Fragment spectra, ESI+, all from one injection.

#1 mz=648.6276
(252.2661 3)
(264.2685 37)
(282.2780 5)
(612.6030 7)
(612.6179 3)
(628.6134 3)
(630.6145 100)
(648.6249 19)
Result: Cer 18:1;O2/24:1, C42H81NO3, [M+H]+; ceramide by its class-specific fragments. RT = 8.5 min.
Annotated peaks: 264.2685 C18H34N+; 282.2780 C18H36NO+; 630.6145 C42H80NO2+ (loss of H2O); 648.6249 C42H82NO3+ (precursor)

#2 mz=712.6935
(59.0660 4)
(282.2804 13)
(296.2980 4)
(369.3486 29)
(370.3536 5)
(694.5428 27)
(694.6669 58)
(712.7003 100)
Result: The ion is best explained as C48H90NO2+. RT = 8.5 min.
Annotated peaks: 282.2804 C18H36NO+; 694.6669 C48H86O2+•; 712.7003 C48H90NO2+ (precursor)

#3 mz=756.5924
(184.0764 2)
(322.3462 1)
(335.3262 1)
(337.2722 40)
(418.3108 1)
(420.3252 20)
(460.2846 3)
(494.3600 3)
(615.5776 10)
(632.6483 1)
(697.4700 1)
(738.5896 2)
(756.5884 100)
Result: Ion C43H83NO7P+, likely [M+H]+ of C43H82NO7P; structure open. Estimated probability 0.99. RT = 7.9 min.
Annotated peaks: 184.0764 C12H10NO+; 337.2722 C21H37O3+; 420.3252 C22H47NO4P+; 460.2846 C23H43NO6P+; 494.3600 C25H53NO6P+; 756.5884 C43H83NO7P+ (precursor)

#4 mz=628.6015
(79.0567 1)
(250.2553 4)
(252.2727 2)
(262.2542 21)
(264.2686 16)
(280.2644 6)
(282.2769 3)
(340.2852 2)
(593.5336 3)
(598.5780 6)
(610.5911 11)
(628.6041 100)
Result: Ion formula C42H78NO2+; adduct and structure open. Estimated probability 0.99. RT = 8.1 min.
Annotated peaks: 262.2542 C18H32N+; 264.2686 C18H34N+; 280.2644 C18H34NO+; 610.5911 C42H76NO+ (loss of H2O); 628.6041 C42H78NO2+ (precursor)

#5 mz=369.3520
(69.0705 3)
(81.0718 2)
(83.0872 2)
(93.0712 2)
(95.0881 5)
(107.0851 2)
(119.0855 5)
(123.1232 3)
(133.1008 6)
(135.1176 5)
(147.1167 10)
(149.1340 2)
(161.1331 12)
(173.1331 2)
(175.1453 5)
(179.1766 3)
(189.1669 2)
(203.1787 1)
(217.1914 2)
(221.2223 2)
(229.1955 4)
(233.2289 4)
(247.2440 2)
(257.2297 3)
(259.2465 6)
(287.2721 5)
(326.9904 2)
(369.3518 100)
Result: Ion formula C27H45+; adduct and structure open. May be an in-source fragment. Estimated probability 1.00. RT = 8.5 min.
Annotated peaks: 69.0705 C5H9+; 107.0851 C8H11+; 119.0855 C9H11+; 133.1008 C10H13+; 135.1176 C10H15+; 147.1167 C11H15+; 161.1331 C12H17+; 173.1331 C13H17+; 203.1787 C15H23+; 229.1955 C17H25+; 247.2440 C18H31+; 287.2721 C21H35+ (loss of C6H10); 369.3518 C27H45+ (precursor)

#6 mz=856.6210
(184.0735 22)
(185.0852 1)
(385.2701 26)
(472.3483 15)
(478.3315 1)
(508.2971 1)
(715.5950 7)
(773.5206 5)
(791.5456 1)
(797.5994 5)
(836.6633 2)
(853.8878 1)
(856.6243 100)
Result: Ion formula C51H87NO7P+; adduct and structure open. Estimated probability 1.00. RT = 7.9 min.
Annotated peaks: 184.0735 C5H15NO4P+; 385.2701 C18H42O6P+; 856.6243 C51H87NO7P+ (precursor)

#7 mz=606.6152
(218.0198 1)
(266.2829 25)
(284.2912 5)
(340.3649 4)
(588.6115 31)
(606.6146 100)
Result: Ion formula C40H80NO2+; adduct and structure open. Likely class: Sphingolipids. Estimated probability 1.00. RT = 8.6 min.
Candidates for C40H79NO2 [M+H]+, with the chance of each: N-[(E,2S,3R)-3-hydroxyoctadec-4-en-2-yl]docosanamide, CCCCCCCCCCCCCC=CC(O)C(C)NC(=O)CCCCCCCCCCCCCCCCCCCCC: 0.43; CCCCCCCCCCCCCC=CC(O)CCNC(=O)CCCCCCCCCCCCCCCCCCCCC (in silico): 0.03; CCCCCCCCCCCCCC=CCC(CO)NC(=O)CCCCCCCCCCCCCCCCCCCCC (in silico): 0.03; other: 0.51
Annotated peaks: 266.2829 C18H36N+; 588.6115 C40H78NO+ (loss of H2O); 606.6146 C40H80NO2+ (precursor)

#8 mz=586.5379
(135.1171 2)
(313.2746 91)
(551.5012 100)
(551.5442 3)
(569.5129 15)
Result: Lipid: DG 16:0_16:0 (C35H68O5, [M+NH4]+). RT = 7.9 min.
Annotated peaks: 313.2746 C19H37O3+; 551.5012 C35H67O4+ (loss of H2O + NH3); 569.5129 C35H69O5+ (loss of NH3)

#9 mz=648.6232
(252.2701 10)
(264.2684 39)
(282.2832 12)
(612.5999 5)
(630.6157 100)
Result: Ion C42H82NO3+, likely [M+H]+ of C42H81NO3; structure open. Estimated probability 0.98. RT = 7.9 min.
Annotated peaks: 252.2701 C17H34N+; 264.2684 C18H34N+; 630.6157 C42H80NO2+ (loss of H2O)

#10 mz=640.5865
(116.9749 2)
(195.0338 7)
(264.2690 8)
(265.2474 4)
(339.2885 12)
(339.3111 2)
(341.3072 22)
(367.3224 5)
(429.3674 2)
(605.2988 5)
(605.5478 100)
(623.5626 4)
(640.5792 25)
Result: Head-group and chain ions give diacylglycerol: DG 18:0_18:1, C39H74O5, [M+NH4]+. RT = 8.5 min.
Annotated peaks: 264.2690 C18H34N+; 339.2885 C21H39O3+; 341.3072 C21H41O3+; 367.3224 C23H43O3+; 605.5478 C39H73O4+ (loss of H2O + NH3)

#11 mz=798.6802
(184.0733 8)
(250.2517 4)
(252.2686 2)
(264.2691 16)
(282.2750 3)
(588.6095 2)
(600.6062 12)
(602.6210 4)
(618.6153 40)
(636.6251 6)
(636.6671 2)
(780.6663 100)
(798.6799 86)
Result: Ion C47H92NO8+, likely [M+H]+ of C47H91NO8; structure open. Estimated probability 1.00. RT = 8.2 min.
Annotated peaks: 264.2691 C18H34N+; 600.6062 C41H78NO+; 618.6153 C41H80NO2+; 636.6251 C41H82NO3+; 780.6663 C47H90NO7+ (loss of H2O); 798.6799 C47H92NO8+ (precursor)

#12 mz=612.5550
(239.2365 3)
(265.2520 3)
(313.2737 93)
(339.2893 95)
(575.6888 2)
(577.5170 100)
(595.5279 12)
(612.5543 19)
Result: Level 3: DG 16:0_18:1 | C37H70O5 | [M+NH4]+. Double-bond positions are not determined. RT = 8.0 min.
Annotated peaks: 313.2737 C19H37O3+; 339.2893 C21H39O3+; 577.5170 C37H69O4+ (loss of H2O + NH3); 595.5279 C37H71O5+ (loss of NH3); 612.5543 C37H74NO5+ (precursor)

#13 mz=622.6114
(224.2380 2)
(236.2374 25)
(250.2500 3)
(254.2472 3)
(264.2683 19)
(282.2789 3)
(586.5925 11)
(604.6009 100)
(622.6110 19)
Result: Ion C40H80NO3+, likely [M+H]+ of C40H79NO3; structure open. Likely class: Sphingolipids. Estimated probability 0.98. RT = 8.5 min.
Annotated peaks: 236.2374 C16H30N+; 264.2683 C18H34N+; 586.5925 C40H76NO+ (loss of 2 H2O); 604.6009 C40H78NO2+ (loss of H2O); 622.6110 C40H80NO3+ (precursor)

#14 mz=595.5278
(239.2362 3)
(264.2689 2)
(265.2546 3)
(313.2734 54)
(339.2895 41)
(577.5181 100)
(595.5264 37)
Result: Tentative composition C37H71O5+. RT = 8.0 min.
Annotated peaks: 313.2734 C19H37O3+; 339.2895 C21H39O3+; 577.5181 C37H69O4+ (loss of H2O); 595.5264 C37H71O5+ (precursor)

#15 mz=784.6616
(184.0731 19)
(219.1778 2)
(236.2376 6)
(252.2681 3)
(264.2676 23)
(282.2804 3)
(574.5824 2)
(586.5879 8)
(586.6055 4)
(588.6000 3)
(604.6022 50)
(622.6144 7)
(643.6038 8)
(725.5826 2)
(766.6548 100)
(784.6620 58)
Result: Ion C46H90NO8+, likely [M+H]+ of C46H89NO8; structure open. Estimated probability 1.00. RT = 7.9 min.
Annotated peaks: 184.0731 C9H12O4+•; 236.2376 C16H30N+; 264.2676 C18H34N+; 604.6022 C40H78NO2+; 622.6144 C40H80NO3+; 643.6038 C43H79O3+; 766.6548 C46H88NO7+ (loss of H2O); 784.6620 C46H90NO8+ (precursor)

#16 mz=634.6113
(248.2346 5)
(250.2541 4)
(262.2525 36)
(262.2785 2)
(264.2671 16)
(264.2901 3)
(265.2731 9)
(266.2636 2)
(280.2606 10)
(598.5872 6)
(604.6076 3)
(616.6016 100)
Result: Ion C41H80NO3+, likely [M+H]+ of C41H79NO3; structure open. Estimated probability 0.98. RT = 8.4 min.
Annotated peaks: 262.2525 C18H32N+; 264.2671 C18H34N+; 616.6016 C41H78NO2+ (loss of H2O)

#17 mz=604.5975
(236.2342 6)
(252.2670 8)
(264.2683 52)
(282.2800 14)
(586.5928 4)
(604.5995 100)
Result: Ion C40H78NO2+, likely [M+H-H2O]+ of C40H79NO3; structure open. Likely class: Sphingolipids. Estimated probability 0.99. RT = 7.9 min.
Annotated peaks: 264.2683 C18H34N+; 282.2800 C18H36NO+; 586.5928 C40H76NO+ (loss of H2O); 604.5995 C40H78NO2+ (precursor)

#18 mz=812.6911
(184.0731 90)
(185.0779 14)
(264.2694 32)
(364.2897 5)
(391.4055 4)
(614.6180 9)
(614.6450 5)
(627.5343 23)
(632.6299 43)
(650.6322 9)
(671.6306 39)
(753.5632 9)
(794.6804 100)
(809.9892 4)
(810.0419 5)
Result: Head-group and chain ions give hexosylceramide: HexCer 18:1;O2/24:0, C48H93NO8, [M+H]+. RT = 8.4 min.
Annotated peaks: 264.2694 C18H34N+; 632.6299 C46H80+•; 671.6306 C45H83O3+

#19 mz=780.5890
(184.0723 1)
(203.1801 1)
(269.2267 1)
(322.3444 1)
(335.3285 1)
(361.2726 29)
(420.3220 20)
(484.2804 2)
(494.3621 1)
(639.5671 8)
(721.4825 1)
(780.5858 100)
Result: Ion C45H83NO7P+, likely [M+H]+ of C45H82NO7P; structure open. Likely class: Glycerophospholipids. Estimated probability 1.00. RT = 7.8 min.
Annotated peaks: 184.0723 C5H15NO4P+; 269.2267 C20H29+; 361.2726 C23H37O3+; 420.3220 C22H47NO4P+; 484.2804 C25H43NO6P+; 780.5858 C45H83NO7P+ (precursor)

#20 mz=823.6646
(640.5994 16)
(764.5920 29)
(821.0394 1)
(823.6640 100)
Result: Ion C46H93N2NaO6P+, likely [M+Na]+ of C46H93N2O6P; structure open. Likely class: Sphingolipids. Estimated probability 0.99. RT = 8.0 min.
Annotated peaks: 764.5920 C43H84NNaO6P+ (loss of C3H9N); 823.6640 C46H93N2NaO6P+ (precursor)

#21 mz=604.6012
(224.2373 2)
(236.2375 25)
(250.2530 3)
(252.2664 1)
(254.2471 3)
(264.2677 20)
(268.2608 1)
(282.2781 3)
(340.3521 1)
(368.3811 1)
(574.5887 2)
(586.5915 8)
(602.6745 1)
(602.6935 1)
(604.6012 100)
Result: Ion formula C40H78NO2+; adduct and structure open. Estimated probability 0.99. RT = 8.5 min.
Annotated peaks: 224.2373 C15H30N+; 236.2375 C16H30N+; 250.2530 C17H32N+; 254.2471 C16H32NO+; 264.2677 C18H34N+; 282.2781 C18H36NO+; 574.5887 C39H76NO+ (loss of CH2O); 586.5915 C40H76NO+ (loss of H2O); 604.6012 C40H78NO2+ (precursor)

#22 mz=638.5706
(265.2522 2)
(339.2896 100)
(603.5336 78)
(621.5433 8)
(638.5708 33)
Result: Lipid: DG 18:1_18:1 (C39H72O5, [M+NH4]+). RT = 8.0 min.
Annotated peaks: 339.2896 C21H39O3+; 603.5336 C39H71O4+ (loss of H2O + NH3); 621.5433 C39H73O5+ (loss of NH3); 638.5708 C39H76NO5+ (precursor)

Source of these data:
Species named by the depositors: Homo sapiens/Rattus norvegicus
Sample: method: QTOF positive mode
Data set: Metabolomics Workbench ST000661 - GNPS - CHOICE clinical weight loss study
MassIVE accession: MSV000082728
